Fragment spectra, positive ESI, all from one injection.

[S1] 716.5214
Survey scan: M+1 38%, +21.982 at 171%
575.5035 (999)[C37H67O4+ (loss of C2H8NO4P)]  81.0704 (246)[C6H9+]  300.9783 (198)  95.0858 (160)[C7H11+]  67.0547 (158)[C5H7+]
57.0706 (144)[C4H9+]  576.5063 (117)  321.0496 (91)  69.0707 (87)[C5H9+]  98.9755 (77)
201.2169 (68)  300.9166 (65)  109.1016 (65)[C8H13+]  467.4944 (63)  71.0863 (62)[C5H11+]
55.0548 (60)[C4H7+]  56.0212 (58)  337.1000 (57)  170.9980 (56)  182.9542 (56)
Level 3: PE 34:2 | C39H74NO8P | [M+H]+. Sum composition; the individual chains are not resolved. Elutes at 8.8 min. Collision energy 40.

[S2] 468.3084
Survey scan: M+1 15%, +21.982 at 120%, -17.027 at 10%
184.0735 (999)[C5H15NO4P+]  104.1073 (800)[C5H14NO+]  468.3041 (578)[precursor]  86.0969 (361)[C5H12N+]  125.0000 (239)[C2H6O4P+]
60.0815 (102)[C3H10N+]  450.2986 (97)[C22H45NO6P+ (loss of H2O)]  285.2414 (35)  71.0736 (27)  57.0707 (26)
300.9668 (25)
Fragments are those of a lysophosphatidylcholine. Mass fits LPC 14:0, C22H46NO7P, as [M+H]+. The spectrum gives chain length, not branching or attachment site. Elutes at 8.7 min. Collision energy 40.

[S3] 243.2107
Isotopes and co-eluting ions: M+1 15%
243.2106 (999)[precursor]  131.0854 (146)[C10H11+ (loss of C8H16)]  145.1011 (128)[C11H13+ (loss of C7H14)]  173.1326 (127)[C13H17+ (loss of C5H10)]  159.1169 (111)[C12H15+ (loss of C6H12)]
161.1323 (105)[C12H17+ (loss of C6H10)]  187.1482 (89)[C14H19+ (loss of C4H8)]  147.1167 (89)[C11H15+ (loss of C7H12)]  119.0857 (72)[C9H11+ (loss of C9H16)]  105.0702 (69)[C8H9+ (loss of C10H18)]
133.1012 (67)[C10H13+ (loss of C8H14)]  95.0860 (60)[C7H11+ (loss of C11H16)]  81.0704 (56)[C6H9+ (loss of C12H18)]  67.0549 (55)[C5H7+ (loss of C13H20)]  121.1012 (53)[C9H13+ (loss of C9H14)]
91.0548 (53)[C7H7+ (loss of C11H20)]  109.1014 (50)[C8H13+ (loss of C10H14)]  93.0703 (49)[C7H9+ (loss of C11H18)]  117.0699 (48)[C9H9+ (loss of C9H18)]  107.0858 (37)[C8H11+ (loss of C10H16)]
79.0549 (37)[C6H7+ (loss of C12H20)]  135.1167 (35)[C10H15+ (loss of C8H12)]
The ion is C18H27+. Estimated probability 1.00. Elutes at 8.8 min. Collision energy 40.

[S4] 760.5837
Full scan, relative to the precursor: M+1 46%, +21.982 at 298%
184.0731 (999)[C5H15NO4P+]  86.0968 (209)[C5H12N+]  124.9998 (173)[C2H6O4P+]  760.5919 (37)[precursor]  60.0814 (35)
98.9845 (21)  457.2300 (20)
Lipid: PC 34:1 (C42H82NO8P, [M+H]+). Only the total of carbons and double bonds is known. Elutes at 8.8 min. Collision energy 40.

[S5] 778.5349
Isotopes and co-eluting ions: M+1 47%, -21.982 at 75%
146.9817 (999)[C2H5NaO4P+]  86.0970 (756)[C5H12N+]  595.4693 (580)  778.5347 (561)[precursor]  719.4617 (543)[C39H69NaO8P+ (loss of C3H9N)]
67.0549 (148)[C5H7+]  81.0705 (144)[C6H9+]  95.0861 (144)[C7H11+]  71.0736 (128)  57.0707 (126)[C4H9+]
93.0704 (124)[C7H9+]  79.0548 (109)[C6H7+]  71.0861 (87)[C5H11+]  55.0549 (76)[C4H7+]  573.4831 (73)
300.9520 (71)  91.0546 (70)[C7H7+]  596.4755 (68)  720.4630 (59)  69.0704 (55)[C5H9+]
107.0857 (52)[C8H11+]  109.1012 (46)[C8H13+]
The ion is C42H78NNaO8P+. Class: Glycerophospholipids. Estimated probability 0.94. Elutes at 8.8 min. Collision energy 40.

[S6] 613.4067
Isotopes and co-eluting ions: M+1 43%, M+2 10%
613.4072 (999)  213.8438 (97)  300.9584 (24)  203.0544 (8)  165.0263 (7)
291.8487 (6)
No annotation. Elutes at 8.8 min. Collision energy 40.

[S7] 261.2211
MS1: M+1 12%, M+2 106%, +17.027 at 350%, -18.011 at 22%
261.2211 (999)[precursor]  93.0703 (293)[C7H9+ (loss of C11H20O)]  107.0859 (215)[C8H11+ (loss of C10H18O)]  98.0968 (195)  135.1169 (189)[C10H15+ (loss of C8H14O)]
121.1013 (174)[C9H13+ (loss of C9H16O)]  79.0548 (160)[C6H7+ (loss of C12H22O)]  95.0860 (155)[C7H11+ (loss of C11H18O)]  81.0704 (153)[C6H9+ (loss of C12H20O)]  243.2108 (153)[C18H27+ (loss of H2O)]
149.1325 (123)[C11H17+ (loss of C7H12O)]  67.0549 (117)[C5H7+ (loss of C13H22O)]  229.2357 (98)  91.0546 (85)[C7H7+ (loss of C11H22O)]  105.0701 (74)[C8H9+ (loss of C10H20O)]
163.1482 (72)[C12H19+ (loss of C6H10O)]  119.0857 (68)[C9H11+ (loss of C9H18O)]  131.0857 (67)[C10H11+ (loss of C8H18O)]  145.1011 (67)[C11H13+ (loss of C7H16O)]  147.1167 (57)[C11H15+ (loss of C7H14O)]
109.1014 (57)[C8H13+ (loss of C10H16O)]  173.1324 (56)[C13H17+ (loss of C5H12O)]
The ion is C18H29O+. Estimated probability 1.00. Elutes at 8.8 min. Collision energy 40.

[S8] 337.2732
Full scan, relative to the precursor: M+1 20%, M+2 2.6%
337.2736 (999)[precursor]  81.0704 (289)[C6H9+]  67.0549 (266)[C5H7+]  95.0860 (233)[C7H11+]  69.0705 (180)[C5H9+]
55.0550 (145)[C4H7+]  57.0343 (103)[C3H5O+]  109.1015 (100)[C8H13+]  83.0861 (83)[C6H11+]  93.0703 (75)[C7H9+]
79.0548 (70)[C6H7+]  107.0859 (48)[C8H11+]  97.1016 (46)[C7H13+]  91.0546 (41)[C7H7+]  133.1011 (41)[C10H13+]
123.1171 (37)[C9H15+]  121.1012 (36)[C9H13+]  119.0855 (33)[C9H11+]  105.0702 (29)[C8H9+]  263.2376 (29)[C18H31O+ (loss of C3H6O2)]
216.8538 (26)  135.1169 (23)[C10H15+]
The ion is C21H37O3+. Possibly formed in the source. Estimated probability 1.00. Elutes at 8.8 min. Collision energy 40.

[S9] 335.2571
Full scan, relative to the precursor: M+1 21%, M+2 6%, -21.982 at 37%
335.2570 (999)[precursor]  81.0705 (221)[C6H9+]  321.2279 (218)  95.0860 (215)[C7H11+]  67.0549 (207)[C5H7+]
93.0704 (149)[C7H9+]  79.0548 (116)[C6H7+]  109.1015 (91)[C8H13+]  57.0343 (89)[C3H5O+]  303.2165 (83)
107.0859 (82)[C8H11+]  121.1015 (74)[C9H13+]  55.0550 (69)[C4H7+]  91.0547 (64)[C7H7+]  69.0705 (53)[C5H9+]
135.1167 (52)[C10H15+]  322.2322 (48)  90.9770 (48)  261.2218 (44)[C18H29O+ (loss of CH7NaO2)]  119.0857 (43)[C9H11+]
149.1322 (39)[C11H17+ (loss of C8H19NaO3)]  105.0702 (37)[C8H9+]
The ion is C19H36NaO3+. Another ion of the same compound would help confirm this. Estimated probability 0.98. Elutes at 8.8 min. Collision energy 40.

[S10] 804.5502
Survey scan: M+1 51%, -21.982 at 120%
146.9817 (999)[C2H5NaO4P+]  86.0969 (757)[C5H12N+]  621.4853 (689)  804.5500 (612)[precursor]  745.4773 (575)[C41H71NaO8P+ (loss of C3H9N)]
67.0549 (378)[C5H7+]  81.0704 (360)[C6H9+]  95.0860 (237)[C7H11+]  213.8119 (182)  79.0548 (120)[C6H7+]
71.0736 (119)  93.0703 (114)[C7H9+]  69.0705 (103)[C5H9+]  109.1014 (87)[C8H13+]  599.5048 (83)
213.8376 (79)  91.0547 (74)[C7H7+]  300.9653 (65)  107.0855 (62)[C8H11+]  105.0698 (54)[C8H9+]
622.4878 (49)  121.1012 (47)[C9H13+]
The ion is C44H80NNaO8P+. Class: Glycerophospholipids. Estimated probability 1.00. Elutes at 8.8 min. Collision energy 40.

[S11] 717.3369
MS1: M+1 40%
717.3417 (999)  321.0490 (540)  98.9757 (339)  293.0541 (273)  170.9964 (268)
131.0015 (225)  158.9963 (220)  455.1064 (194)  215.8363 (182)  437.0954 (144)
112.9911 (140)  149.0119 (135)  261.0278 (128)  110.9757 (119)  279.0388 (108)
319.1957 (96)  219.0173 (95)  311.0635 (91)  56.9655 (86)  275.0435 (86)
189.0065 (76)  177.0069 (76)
Unknown. Elutes at 8.7 min. Collision energy 40.

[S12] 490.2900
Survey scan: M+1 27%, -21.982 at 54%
104.1074 (999)[C5H14NO+]  431.2166 (573)[C19H37NaO7P+ (loss of C3H9N)]  490.2916 (495)[precursor]  86.0970 (190)[C5H12N+]  216.1534 (156)
146.9817 (143)[C2H5NaO4P+]  285.2430 (97)[C17H33O3+]  57.0705 (44)  300.9604 (44)  154.9415 (37)
432.2193 (34)  90.9771 (33)  431.2828 (31)  60.0815 (31)  71.0861 (25)
71.0734 (24)  439.3701 (22)
Lipid LPC 14:0 (C22H46NO7P, [M+Na]+), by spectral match. Class: lysophosphatidylcholine. Elutes at 8.8 min. Collision energy 40.

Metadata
Sample origin: Triticum aestivum
Instrument: Thermo Q Exactive HF-X Orbitrap
Method: positive polarity, C18
Extract: 80% methanol
Strain: Zhoumai 22
Material: grain
Sample metadata: chromatography: Reversed phase; Thermo Hypersil GOLD C18 (100 x 2.1mm, 1.9um); cultivar: ZM22
Title: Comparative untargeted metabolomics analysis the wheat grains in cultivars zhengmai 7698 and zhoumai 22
